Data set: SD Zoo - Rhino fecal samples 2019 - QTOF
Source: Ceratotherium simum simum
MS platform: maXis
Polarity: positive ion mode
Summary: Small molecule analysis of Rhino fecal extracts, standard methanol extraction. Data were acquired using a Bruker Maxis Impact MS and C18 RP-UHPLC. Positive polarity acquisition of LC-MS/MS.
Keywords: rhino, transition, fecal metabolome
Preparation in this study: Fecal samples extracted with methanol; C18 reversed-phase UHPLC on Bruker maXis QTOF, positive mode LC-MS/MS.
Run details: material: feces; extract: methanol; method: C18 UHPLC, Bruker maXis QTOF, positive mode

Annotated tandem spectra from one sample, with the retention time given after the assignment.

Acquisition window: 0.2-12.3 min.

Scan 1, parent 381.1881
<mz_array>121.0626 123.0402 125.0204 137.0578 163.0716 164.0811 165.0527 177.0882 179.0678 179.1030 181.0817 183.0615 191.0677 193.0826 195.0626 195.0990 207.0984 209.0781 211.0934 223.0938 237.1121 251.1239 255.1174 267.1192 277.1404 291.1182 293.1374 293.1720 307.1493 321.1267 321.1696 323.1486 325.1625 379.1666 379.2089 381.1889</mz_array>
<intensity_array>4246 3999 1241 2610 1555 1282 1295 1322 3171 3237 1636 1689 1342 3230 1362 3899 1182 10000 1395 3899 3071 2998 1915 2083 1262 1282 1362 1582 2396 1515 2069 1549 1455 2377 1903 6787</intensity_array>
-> Ion C18H30NaO7+, likely [M+Na]+ of C18H30O7; structure open. RT 10.92 min.
Peaks:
- 381.1889: C18H30NaO7+ precursor
- 307.1493: C15H24NaO5+ loss of C3H6O2
- 293.1720: C15H26NaO4+ loss of C3H4O3
- 291.1182: C14H20NaO5+ loss of C4H10O2
- 277.1404: C14H22NaO4+
- 267.1192: C12H20NaO5+
- 251.1239: C12H20NaO4+
- 211.0934: C9H16NaO4+
- 207.0984: C10H16NaO3+
- 195.0626: C8H12NaO4+
- 191.0677: C9H12NaO3+
- 179.1030: C9H16NaO2+
- 177.0882: C9H14NaO2+
- 165.0527: C7H10NaO3+
- 163.0716: C8H12NaO2+
- 125.0204: C4H6NaO3+

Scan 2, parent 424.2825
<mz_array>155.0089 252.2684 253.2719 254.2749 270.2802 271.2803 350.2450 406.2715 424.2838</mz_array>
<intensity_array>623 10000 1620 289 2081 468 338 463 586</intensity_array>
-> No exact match. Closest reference: LPE O-16:1 ([M+H]+ 438.2979), shifted by -14.0157 (-CH2). Likely C20H42NO6P, observed as [M+H]+. Likely change: one CH2 fewer (demethylated form or lower homolog). The formula is firmer than the structure. RT 6.17 min.
Peaks:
- 424.2838: C20H43NO6P+ precursor
- 406.2715: C20H41NO5P+ loss of H2O
- 350.2450: C17H37NO4P+ loss of C3H6O2
- 270.2802: C17H36NO+
- 252.2684: C17H34N+

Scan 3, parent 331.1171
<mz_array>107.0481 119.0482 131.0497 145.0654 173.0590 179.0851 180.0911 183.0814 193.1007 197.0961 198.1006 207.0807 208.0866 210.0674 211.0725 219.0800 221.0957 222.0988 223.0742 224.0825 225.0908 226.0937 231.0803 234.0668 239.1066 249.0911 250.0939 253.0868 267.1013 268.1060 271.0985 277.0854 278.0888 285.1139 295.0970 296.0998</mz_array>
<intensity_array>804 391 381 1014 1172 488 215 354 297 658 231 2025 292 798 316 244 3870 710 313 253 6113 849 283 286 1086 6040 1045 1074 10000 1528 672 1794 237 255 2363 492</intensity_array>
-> Ion C18H19O6+, likely [M+H]+ of C18H18O6; structure open. RT 3.73 min.
Peaks:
- 295.0970: C18H15O4+ loss of 2 H2O
- 277.0854: C18H13O3+ loss of 3 H2O
- 271.0985: C16H15O4+ loss of C2H4O2
- 267.1013: C17H15O3+ loss of CH2O2 + H2O
- 253.0868: C16H13O3+ loss of C2H6O3
- 249.0911: C17H13O2+ loss of CH6O4
- 239.1066: C16H15O2+ loss of C2H4O4
- 225.0908: C15H13O2+
- 221.0957: C16H13O+
- 207.0807: C15H11O+
- 197.0961: C14H13O+
- 179.0851: C14H11+
- 173.0590: C11H9O2+
- 145.0654: C10H9O+
- 107.0481: C7H7O+

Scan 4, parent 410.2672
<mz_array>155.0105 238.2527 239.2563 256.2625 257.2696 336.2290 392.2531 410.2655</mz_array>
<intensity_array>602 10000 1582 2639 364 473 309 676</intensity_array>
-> [M+H]+ of LPE O-14:1, C19H40NO6P. RT 5.90 min.
Peaks:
- 410.2655: C19H41NO6P+ precursor
- 336.2290: C16H35NO4P+ loss of C3H6O2
- 256.2625: C16H34NO+
- 238.2527: C16H32N+
- 155.0105: C3H8O5P+

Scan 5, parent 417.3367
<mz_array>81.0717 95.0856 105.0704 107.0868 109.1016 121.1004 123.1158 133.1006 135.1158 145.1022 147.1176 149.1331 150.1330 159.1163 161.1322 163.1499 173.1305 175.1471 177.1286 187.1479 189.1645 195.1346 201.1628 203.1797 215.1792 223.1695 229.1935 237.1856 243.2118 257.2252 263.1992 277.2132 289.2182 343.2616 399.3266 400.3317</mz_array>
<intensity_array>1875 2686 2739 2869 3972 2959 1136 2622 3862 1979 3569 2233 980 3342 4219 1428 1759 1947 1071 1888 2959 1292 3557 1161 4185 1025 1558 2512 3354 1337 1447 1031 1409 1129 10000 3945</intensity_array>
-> The ion is C27H45O3+. Class: Steroids and steroid derivatives. RT 6.83 min.
Peaks:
- 399.3266: C27H43O2+ loss of H2O
- 343.2616: C23H35O2+ loss of C4H10O
- 289.2182: C19H29O2+
- 263.1992: C17H27O2+
- 257.2252: C19H29+
- 243.2118: C18H27+
- 237.1856: C15H25O2+
- 229.1935: C17H25+
- 223.1695: C14H23O2+
- 215.1792: C16H23+
- 203.1797: C15H23+
- 201.1628: C15H21+
- 189.1645: C14H21+
- 187.1479: C14H19+
- 177.1286: C12H17O+
- 175.1471: C13H19+
- 161.1322: C12H17+
- 159.1163: C12H15+
- 149.1331: C11H17+
- 147.1176: C11H15+
- 145.1022: C11H13+
- 135.1158: C10H15+
- 133.1006: C10H13+
- 123.1158: C9H15+
- 121.1004: C9H13+
- 109.1016: C8H13+
- 105.0704: C8H9+
- 95.0856: C7H11+

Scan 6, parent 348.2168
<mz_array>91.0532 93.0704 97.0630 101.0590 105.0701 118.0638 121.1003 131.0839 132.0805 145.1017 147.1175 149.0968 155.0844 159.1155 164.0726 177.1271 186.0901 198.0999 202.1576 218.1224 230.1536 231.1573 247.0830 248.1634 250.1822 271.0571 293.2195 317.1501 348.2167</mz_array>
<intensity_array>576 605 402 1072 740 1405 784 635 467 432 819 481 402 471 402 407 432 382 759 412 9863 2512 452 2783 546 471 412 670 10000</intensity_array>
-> The ion is C20H30NO4+. RT 3.81 min.
Peaks:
- 348.2167: C20H30NO4+ precursor
- 248.1634: C15H22NO2+
- 230.1536: C15H20NO+
- 202.1576: C14H20N+
- 186.0901: C12H12NO+
- 177.1271: C12H17O+
- 159.1155: C12H15+
- 155.0844: C12H11+
- 149.0968: C10H13O+
- 147.1175: C11H15+
- 145.1017: C11H13+
- 132.0805: C9H10N+
- 121.1003: C9H13+
- 118.0638: C8H8N+
- 105.0701: C8H9+
- 101.0590: C5H9O2+
- 93.0704: C7H9+
- 91.0532: C7H7+

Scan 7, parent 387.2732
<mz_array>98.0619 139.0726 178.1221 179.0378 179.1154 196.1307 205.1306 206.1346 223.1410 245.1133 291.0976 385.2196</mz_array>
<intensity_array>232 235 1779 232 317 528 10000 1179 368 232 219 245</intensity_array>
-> The ion is C20H36N4NaO2+. RT 3.65 min.
Peaks:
- 205.1306: C10H18N2NaO+
- 196.1307: C9H19NNaO2+
- 178.1221: C11H16NO+

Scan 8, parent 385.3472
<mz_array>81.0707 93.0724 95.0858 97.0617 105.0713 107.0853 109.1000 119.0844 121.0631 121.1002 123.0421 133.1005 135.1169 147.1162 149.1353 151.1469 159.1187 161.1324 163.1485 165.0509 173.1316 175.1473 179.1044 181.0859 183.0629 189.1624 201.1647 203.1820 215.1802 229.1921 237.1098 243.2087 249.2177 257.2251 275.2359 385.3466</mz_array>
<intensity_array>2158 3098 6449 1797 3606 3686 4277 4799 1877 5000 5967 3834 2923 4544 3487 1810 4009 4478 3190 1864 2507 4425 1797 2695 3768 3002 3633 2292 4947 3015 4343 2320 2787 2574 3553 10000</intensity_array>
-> The ion is C27H45O+. Class: Steroids and steroid derivatives. RT 7.10 min.
Candidates, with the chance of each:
- CC(CO)CCCC(C)C1CCC2=C3CCC4CC(O)CCC4(C)C3CCC21C as [M+H-H2O]+ 0.21
- 5beta-Cholestane-3alpha,7alpha,26-triol, CC(CO)CCCC(C)C1CCC2C3C(O)CC4CC(O)CCC4(C)C3CCC12C as [M+H-2H2O]+ 0.07
- CC(CO)CCCC(C)C1CCC2C3CC(O)C4CC(O)CCC4(C)C3CCC12C as [M+H-2H2O]+ 0.06
- other 0.66
Peaks:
- 385.3466: C27H45O+ precursor
- 275.2359: C19H31O+
- 257.2251: C19H29+
- 243.2087: C18H27+
- 215.1802: C16H23+
- 201.1647: C15H21+
- 189.1624: C14H21+
- 175.1473: C13H19+
- 173.1316: C13H17+
- 163.1485: C12H19+
- 161.1324: C12H17+
- 151.1469: C11H19+
- 147.1162: C11H15+
- 135.1169: C10H15+
- 133.1005: C10H13+
- 121.1002: C9H13+
- 119.0844: C9H11+
- 109.1000: C8H13+
- 107.0853: C8H11+
- 95.0858: C7H11+
- 81.0707: C6H9+

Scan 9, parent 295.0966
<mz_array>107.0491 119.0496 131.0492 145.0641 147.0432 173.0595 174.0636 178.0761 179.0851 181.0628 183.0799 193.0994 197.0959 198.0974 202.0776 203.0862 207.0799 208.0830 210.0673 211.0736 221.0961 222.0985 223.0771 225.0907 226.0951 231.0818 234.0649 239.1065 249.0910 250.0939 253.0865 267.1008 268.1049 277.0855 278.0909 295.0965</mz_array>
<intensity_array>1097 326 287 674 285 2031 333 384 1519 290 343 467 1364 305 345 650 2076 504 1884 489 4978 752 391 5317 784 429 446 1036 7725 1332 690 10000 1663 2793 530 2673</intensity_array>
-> The ion is C18H15O4+. RT 3.70 min.
Peaks:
- 295.0965: C18H15O4+ precursor
- 277.0855: C18H13O3+ loss of H2O
- 267.1008: C17H15O3+ loss of CO
- 253.0865: C16H13O3+ loss of C2H2O
- 249.0910: C17H13O2+ loss of CH2O2
- 239.1065: C16H15O2+ loss of C2O2
- 231.0818: C17H11O+ loss of CH2O2 + H2O
- 225.0907: C15H13O2+ loss of C3H2O2
- 221.0961: C16H13O+ loss of C2H2O3
- 207.0799: C15H11O+ loss of C3H4O3
- 203.0862: C16H11+ loss of C2H4O4
- 197.0959: C14H13O+ loss of C4H2O3
- 179.0851: C14H11+
- 173.0595: C11H9O2+
- 145.0641: C10H9O+
- 107.0491: C7H7O+

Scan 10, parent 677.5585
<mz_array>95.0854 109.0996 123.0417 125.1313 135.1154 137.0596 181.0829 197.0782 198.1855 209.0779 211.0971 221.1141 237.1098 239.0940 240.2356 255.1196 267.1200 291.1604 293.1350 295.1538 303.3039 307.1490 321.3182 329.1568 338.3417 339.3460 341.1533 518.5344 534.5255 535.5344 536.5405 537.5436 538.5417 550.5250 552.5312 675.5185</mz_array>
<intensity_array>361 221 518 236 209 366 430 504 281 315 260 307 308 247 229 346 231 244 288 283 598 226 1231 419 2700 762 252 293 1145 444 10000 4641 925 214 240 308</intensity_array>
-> [M+H]+ of PE-Cer 35:0;O2, C37H77N2O6P. RT 9.13 min.
Peaks:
- 536.5405: C35H70NO2+
- 534.5255: C35H68NO2+
- 338.3417: C22H44NO+
- 303.3039: C22H39+

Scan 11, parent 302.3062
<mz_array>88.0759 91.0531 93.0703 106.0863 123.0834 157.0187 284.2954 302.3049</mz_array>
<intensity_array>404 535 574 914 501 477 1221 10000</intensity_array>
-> Ion C18H40NO2+, likely [M+H]+ of C18H39NO2; structure open. RT 5.83 min.
Candidates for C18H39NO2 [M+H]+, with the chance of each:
- 2,2'-(Tetradecylimino)diethanol, CCCCCCCCCCCCCCN(CCO)CCO 0.49
- other 0.51
Peaks:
- 302.3049: C18H40NO2+ precursor
- 284.2954: C18H38NO+ loss of H2O
- 106.0863: C4H12NO2+
- 93.0703: C7H9+
- 88.0759: C4H10NO+

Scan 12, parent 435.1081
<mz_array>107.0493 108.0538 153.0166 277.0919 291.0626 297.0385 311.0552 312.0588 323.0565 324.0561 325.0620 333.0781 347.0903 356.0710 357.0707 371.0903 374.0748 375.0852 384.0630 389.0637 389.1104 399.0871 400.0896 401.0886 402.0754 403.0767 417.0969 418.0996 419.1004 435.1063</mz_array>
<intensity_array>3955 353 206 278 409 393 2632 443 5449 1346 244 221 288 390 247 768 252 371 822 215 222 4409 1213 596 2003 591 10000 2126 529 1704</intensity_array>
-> Ion C24H19O8+, likely [M+H]+ of C24H18O8; structure open. RT 4.02 min.
Peaks:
- 435.1063: C24H19O8+ precursor
- 417.0969: C24H17O7+ loss of H2O
- 399.0871: C24H15O6+ loss of 2 H2O
- 371.0903: C23H15O5+ loss of CH2O2 + H2O
- 323.0565: C18H11O6+
- 311.0552: C17H11O6+
- 107.0493: C7H7O+

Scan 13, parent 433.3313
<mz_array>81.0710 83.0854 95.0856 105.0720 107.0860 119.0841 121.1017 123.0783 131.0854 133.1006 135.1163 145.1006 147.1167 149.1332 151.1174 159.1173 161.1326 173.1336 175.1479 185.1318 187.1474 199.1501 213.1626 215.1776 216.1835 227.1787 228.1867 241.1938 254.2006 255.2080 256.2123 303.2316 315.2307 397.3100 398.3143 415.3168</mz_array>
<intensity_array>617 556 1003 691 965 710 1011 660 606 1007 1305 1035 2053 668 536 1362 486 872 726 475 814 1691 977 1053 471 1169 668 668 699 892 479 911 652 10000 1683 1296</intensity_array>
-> The ion is C27H45O4+. RT 6.50 min.
Peaks:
- 397.3100: C27H41O2+ loss of 2 H2O
- 315.2307: C21H31O2+
- 303.2316: C20H31O2+
- 241.1938: C18H25+
- 227.1787: C17H23+
- 215.1776: C16H23+
- 213.1626: C16H21+
- 187.1474: C14H19+
- 185.1318: C14H17+
- 175.1479: C13H19+
- 173.1336: C13H17+
- 161.1326: C12H17+
- 159.1173: C12H15+
- 149.1332: C11H17+
- 147.1167: C11H15+
- 145.1006: C11H13+
- 135.1163: C10H15+
- 133.1006: C10H13+
- 131.0854: C10H11+
- 121.1017: C9H13+
- 107.0860: C8H11+
- 95.0856: C7H11+
- 83.0854: C6H11+
- 81.0710: C6H9+

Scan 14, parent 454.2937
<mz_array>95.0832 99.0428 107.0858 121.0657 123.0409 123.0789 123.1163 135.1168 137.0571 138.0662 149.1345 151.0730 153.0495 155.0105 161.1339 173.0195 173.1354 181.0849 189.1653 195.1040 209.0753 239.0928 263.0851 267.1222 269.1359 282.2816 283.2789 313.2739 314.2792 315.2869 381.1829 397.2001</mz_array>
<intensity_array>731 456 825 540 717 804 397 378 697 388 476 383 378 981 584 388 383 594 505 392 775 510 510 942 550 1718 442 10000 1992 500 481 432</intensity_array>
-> Lipid: LPE 16:0 (C21H44NO7P, [M+H]+). RT 6.34 min.
Peaks:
- 315.2869: C19H39O3+
- 313.2739: C19H37O3+
- 155.0105: C3H8O5P+
- 107.0858: C8H11+
- 99.0428: C5H7O2+

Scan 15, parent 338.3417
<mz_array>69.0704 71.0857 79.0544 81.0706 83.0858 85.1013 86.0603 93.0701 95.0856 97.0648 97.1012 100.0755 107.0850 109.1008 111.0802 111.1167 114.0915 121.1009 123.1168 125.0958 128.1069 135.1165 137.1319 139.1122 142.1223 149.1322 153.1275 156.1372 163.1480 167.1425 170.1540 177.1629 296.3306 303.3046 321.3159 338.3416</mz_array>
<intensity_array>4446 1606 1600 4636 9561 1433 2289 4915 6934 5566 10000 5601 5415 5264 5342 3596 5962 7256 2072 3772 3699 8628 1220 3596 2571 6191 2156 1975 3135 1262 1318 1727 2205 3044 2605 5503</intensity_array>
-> The ion is C22H44NO+. Class: Fatty Acyls. RT 9.06 min.
Peaks:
- 338.3416: C22H44NO+ precursor
- 321.3159: C22H41O+ loss of NH3
- 303.3046: C22H39+ loss of H2O + NH3
- 296.3306: C20H42N+ loss of C2H2O
- 177.1629: C13H21+
- 170.1540: C10H20NO+
- 167.1425: C11H19O+
- 163.1480: C12H19+
- 156.1372: C9H18NO+
- 153.1275: C10H17O+
- 149.1322: C11H17+
- 142.1223: C8H16NO+
- 139.1122: C9H15O+
- 137.1319: C10H17+
- 135.1165: C10H15+
- 128.1069: C7H14NO+
- 125.0958: C8H13O+
- 123.1168: C9H15+
- 121.1009: C9H13+
- 114.0915: C6H12NO+
- 111.1167: C8H15+
- 111.0802: C7H11O+
- 109.1008: C8H13+
- 107.0850: C8H11+
- 100.0755: C5H10NO+
- 97.1012: C7H13+
- 97.0648: C6H9O+
- 95.0856: C7H11+
- 93.0701: C7H9+
- 86.0603: C4H8NO+
- 85.1013: C6H13+
- 83.0858: C6H11+
- 81.0706: C6H9+
- 79.0544: C6H7+
- 71.0857: C5H11+
- 69.0704: C5H9+
